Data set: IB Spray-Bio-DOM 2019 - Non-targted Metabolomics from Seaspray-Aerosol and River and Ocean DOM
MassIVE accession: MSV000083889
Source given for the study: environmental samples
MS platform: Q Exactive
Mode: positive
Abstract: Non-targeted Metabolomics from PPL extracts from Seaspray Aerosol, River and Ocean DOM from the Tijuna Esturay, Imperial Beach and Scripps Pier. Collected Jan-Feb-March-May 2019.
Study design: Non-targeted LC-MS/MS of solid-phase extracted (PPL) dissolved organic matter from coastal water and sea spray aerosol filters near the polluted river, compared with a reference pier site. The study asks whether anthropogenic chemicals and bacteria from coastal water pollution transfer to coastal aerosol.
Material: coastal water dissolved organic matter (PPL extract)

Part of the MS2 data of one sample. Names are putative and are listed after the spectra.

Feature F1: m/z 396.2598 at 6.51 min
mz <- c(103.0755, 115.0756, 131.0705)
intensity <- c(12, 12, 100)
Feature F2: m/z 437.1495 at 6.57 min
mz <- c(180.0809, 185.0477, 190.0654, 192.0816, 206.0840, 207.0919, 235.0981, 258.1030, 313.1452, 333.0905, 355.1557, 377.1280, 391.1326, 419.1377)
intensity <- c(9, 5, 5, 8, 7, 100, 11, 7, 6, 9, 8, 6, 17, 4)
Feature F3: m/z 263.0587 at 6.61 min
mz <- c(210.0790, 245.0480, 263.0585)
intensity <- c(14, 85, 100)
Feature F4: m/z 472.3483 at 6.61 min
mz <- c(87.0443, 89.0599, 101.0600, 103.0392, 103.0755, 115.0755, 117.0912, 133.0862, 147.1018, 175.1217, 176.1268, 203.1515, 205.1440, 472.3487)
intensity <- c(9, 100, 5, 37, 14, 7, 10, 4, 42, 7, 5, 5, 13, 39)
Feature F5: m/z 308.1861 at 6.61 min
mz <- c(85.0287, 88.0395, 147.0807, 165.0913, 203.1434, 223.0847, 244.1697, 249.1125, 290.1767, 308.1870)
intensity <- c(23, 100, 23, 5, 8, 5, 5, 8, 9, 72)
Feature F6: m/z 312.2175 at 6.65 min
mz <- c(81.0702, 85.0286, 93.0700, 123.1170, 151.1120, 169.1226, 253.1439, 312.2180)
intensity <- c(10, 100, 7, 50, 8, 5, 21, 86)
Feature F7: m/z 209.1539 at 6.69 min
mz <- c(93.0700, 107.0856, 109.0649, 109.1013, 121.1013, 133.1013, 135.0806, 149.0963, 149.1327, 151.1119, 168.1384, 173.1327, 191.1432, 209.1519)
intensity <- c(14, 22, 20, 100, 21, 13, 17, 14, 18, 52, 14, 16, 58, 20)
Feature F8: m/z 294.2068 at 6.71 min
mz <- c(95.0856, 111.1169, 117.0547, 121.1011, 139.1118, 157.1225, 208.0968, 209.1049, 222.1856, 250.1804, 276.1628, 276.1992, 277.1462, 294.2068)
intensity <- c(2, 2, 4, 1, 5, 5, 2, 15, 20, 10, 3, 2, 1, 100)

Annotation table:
F1 (396.2598): Best ion formula, uncertain: C18H38NO8+.
Peak assignments: 103.0755 C5H11O2+ | 115.0756 C6H11O2+ | 131.0705 C6H11O3+
F2 (437.1495): [M+H]+ of C22H21ClN6O2. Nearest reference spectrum Losartan carboxylic acid, CCCCc1nc(Cl)c(C(=O)O)n1Cc1ccc(-c2ccccc2-c2nn[nH]n2)cc1; the fit is partial, so an isomer is as likely. Belongs to Benzenoids > Benzene and substituted derivatives.
Peak assignments: 180.0809 C13H10N+ | 185.0477 C8H10ClN2O+ | 190.0654 C14H8N+ | 192.0816 C14H10N+ | 207.0919 C14H11N2+ | 235.0981 C14H11N4+ | 258.1030 C17H12N3+ | 313.1452 C20H17N4+ | 333.0905 C19H14ClN4+ | 355.1557 C22H19N4O+ (loss of H3ClN2O) | 377.1280 C20H18ClN6+ (loss of C2H4O2) | 419.1377 C22H20ClN6O+ (loss of H2O)
F3 (263.0587): Clonixin, Cc1c(Cl)cccc1Nc1ncccc1C(=O)O or a close isomer (C13H11ClN2O2, [M+H]+).
Peak assignments: 210.0790 C13H10N2O+• | 245.0480 C13H10ClN2O+ (loss of H2O) | 263.0585 precursor
Ranked candidates for C13H11ClN2O2 [M+H]+: Clonixin, Cc1c(Cl)cccc1Nc1ncccc1C(=O)O 48% | other 52%
F4 (472.3483): Likely formula C22H46O9 ([M+NH4]+, ion C22H50NO9+). Class: Organooxygen compounds.
Peak assignments: 87.0443 C4H7O2+ | 89.0599 C4H9O2+ | 101.0600 C5H9O2+ | 103.0392 C4H7O3+ | 103.0755 C5H11O2+ | 115.0755 C6H11O2+ | 117.0912 C6H13O2+ | 147.1018 C7H15O3+ | 205.1440 C10H21O4+ | 472.3487 precursor
F5 (308.1861): The ion is C17H26NO4+.
Peak assignments: 85.0287 C4H5O2+ | 88.0395 C3H6NO2+ | 147.0807 C10H11O+ | 165.0913 C10H13O2+ | 203.1434 C14H19O+ | 244.1697 C16H22NO+ (loss of CH2O2 + H2O) | 249.1125 C14H17O4+ (loss of C3H9N) | 308.1870 precursor
F6 (312.2175): acylcarnitine; CAR 10:2; C17H29NO4; [M+H]+.
Peak assignments: 81.0702 C6H9+ | 85.0286 C4H5O2+ | 93.0700 C7H9+ | 123.1170 C9H15+ | 151.1120 C10H15O+ | 169.1226 C10H17O2+ | 253.1439 C14H21O4+ (loss of C3H9N) | 312.2180 precursor
F7 (209.1539): The ion is C13H21O2+.
Peak assignments: 93.0700 C7H9+ | 107.0856 C8H11+ | 109.0649 C7H9O+ | 109.1013 C8H13+ | 121.1013 C9H13+ (loss of C4H8O2) | 135.0806 C9H11O+ (loss of C4H10O) | 149.0963 C10H13O+ (loss of C3H8O) | 149.1327 C11H17+ (loss of C2H4O2) | 151.1119 C10H15O+ (loss of C3H6O) | 173.1327 C13H17+ (loss of 2 H2O) | 191.1432 C13H19O+ (loss of H2O) | 209.1519 precursor
F8 (294.2068): The ion is C17H28NO3+.
Peak assignments: 95.0856 C7H11+ | 111.1169 C8H15+ | 117.0547 C5H9O3+ | 121.1011 C9H13+ | 139.1118 C9H15O+ | 157.1225 C9H17O2+ | 208.0968 C11H14NO3+ (loss of C6H14) | 209.1049 C11H15NO3+• | 222.1856 C14H24NO+ (loss of C3H4O2) | 250.1804 C15H24NO2+ (loss of C2H4O) | 294.2068 precursor
